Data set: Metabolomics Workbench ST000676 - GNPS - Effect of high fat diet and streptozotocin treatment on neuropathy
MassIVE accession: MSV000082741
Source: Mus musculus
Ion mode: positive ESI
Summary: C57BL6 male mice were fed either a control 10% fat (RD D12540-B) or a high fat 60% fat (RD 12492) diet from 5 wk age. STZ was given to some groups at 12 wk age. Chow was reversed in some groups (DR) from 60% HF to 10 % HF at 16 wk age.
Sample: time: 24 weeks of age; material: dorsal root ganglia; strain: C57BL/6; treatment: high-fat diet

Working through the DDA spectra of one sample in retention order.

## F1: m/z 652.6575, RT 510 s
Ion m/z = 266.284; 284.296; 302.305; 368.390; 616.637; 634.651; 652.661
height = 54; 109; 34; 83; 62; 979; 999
label = C18H36N+; C18H38NO+; C18H40NO2+; C24H50NO+; C42H82NO+; C42H84NO2+; C42H86NO3+ (precursor)
Best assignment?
Lipid Cer 42:0;O2 (C42H85NO3, [M+H]+), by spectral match. Sum composition; the individual chains are not resolved.

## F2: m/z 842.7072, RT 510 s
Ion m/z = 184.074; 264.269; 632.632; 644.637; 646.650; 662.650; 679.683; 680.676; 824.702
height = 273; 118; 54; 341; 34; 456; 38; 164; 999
label = C9H12O4+•; C18H34N+; C42H82NO2+; C43H82NO2+; -; -; -; -; C49H94NO8+
What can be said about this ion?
Likely formula C49H95NO9 ([M+H]+, ion C49H96NO9+).

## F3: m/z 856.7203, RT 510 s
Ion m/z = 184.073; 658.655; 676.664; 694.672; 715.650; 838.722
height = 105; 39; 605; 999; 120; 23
label = C9H12O4+•; -; C44H86NO3+; C44H88NO4+; C43H87O7+; -
What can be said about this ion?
[M+H-H2O]+ of HexCer 44:0;O4, C50H99NO10.

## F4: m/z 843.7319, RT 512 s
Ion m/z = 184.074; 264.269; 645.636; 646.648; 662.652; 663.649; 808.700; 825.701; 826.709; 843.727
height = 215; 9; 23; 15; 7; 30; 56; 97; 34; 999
label = C5H15NO4P+; C18H34N+; C47H81+; C43H84NO2+; -; -; C49H95NO5P+; -; C49H97NO6P+; C49H100N2O6P+ (precursor)
Annotation?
Level 3: SM 44:1;O2 | C49H99N2O6P | [M+H]+. Sum composition; the individual chains are not resolved.

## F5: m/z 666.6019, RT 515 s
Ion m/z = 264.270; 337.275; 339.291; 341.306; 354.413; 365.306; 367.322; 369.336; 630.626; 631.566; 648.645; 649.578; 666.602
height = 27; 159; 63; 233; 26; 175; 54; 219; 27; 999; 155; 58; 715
label = -; C21H37O3+; C21H39O3+; C21H41O3+; -; C23H41O3+; C23H43O3+; C23H45O3+; -; C41H75O4+; -; C41H77O5+; C41H80NO5+ (precursor)
Annotation?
[M+NH4]+ of DG 38:2, C41H76O5 (rule-based lipid annotation). Sum composition; the individual chains are not resolved.

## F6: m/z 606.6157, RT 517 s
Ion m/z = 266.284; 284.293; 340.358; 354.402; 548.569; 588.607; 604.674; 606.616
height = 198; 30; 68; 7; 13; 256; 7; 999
label = C18H36N+; C18H38NO+; C22H46NO+; -; -; C40H78NO+; -; C40H80NO2+ (precursor)
Identity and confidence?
Ion formula C40H80NO2+; adduct and structure open. Likely class: Sphingolipids.

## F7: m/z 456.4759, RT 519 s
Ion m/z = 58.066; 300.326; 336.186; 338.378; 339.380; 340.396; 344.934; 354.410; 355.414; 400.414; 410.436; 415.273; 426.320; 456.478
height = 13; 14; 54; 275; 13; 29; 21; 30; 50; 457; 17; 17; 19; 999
label = -; -; -; C23H48N+; -; C23H50N+; -; C24H52N+; -; C25H54NO2+; -; -; -; C29H62NO2+ (precursor)
Identity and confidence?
Ion formula C29H62NO2+; adduct and structure open.

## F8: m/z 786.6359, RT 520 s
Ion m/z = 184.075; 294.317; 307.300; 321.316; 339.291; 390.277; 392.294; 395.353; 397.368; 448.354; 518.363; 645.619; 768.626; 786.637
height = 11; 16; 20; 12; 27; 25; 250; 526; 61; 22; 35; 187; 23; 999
label = -; -; -; -; C21H39O3+; -; -; C25H47O3+; C25H49O3+; C24H51NO4P+; C27H53NO6P+; C43H81O3+; C45H87NO6P+; C45H89NO7P+ (precursor)
What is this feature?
Likely formula C45H88NO7P ([M+H]+, ion C45H89NO7P+).

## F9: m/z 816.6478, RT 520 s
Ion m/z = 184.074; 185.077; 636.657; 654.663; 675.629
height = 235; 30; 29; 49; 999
label = C5H15NO4P+; -; -; -; C44H83O4+
Identity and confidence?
Precursor ion composition C46H91NO8P+; no structure assigned.

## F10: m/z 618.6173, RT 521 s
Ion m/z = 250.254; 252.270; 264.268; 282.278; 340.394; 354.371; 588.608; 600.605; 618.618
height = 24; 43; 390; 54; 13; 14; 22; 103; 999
label = C17H32N+; C17H34N+; C18H34N+; C18H36NO+; -; -; C40H78NO+; C41H78NO+; C41H80NO2+ (precursor)
Identity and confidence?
Ion formula C41H80NO2+; adduct and structure open.

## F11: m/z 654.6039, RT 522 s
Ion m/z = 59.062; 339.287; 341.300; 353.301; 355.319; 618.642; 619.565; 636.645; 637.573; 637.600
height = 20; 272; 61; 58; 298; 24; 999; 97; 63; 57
label = -; C21H39O3+; -; -; C22H43O3+; -; C40H75O4+; -; C40H77O5+; -
What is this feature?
[M+NH4]+ of DG 18:1_19:0, C40H76O5 (rule-based lipid annotation).

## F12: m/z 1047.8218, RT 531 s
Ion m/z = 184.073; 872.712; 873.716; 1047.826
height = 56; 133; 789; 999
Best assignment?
Unassigned.
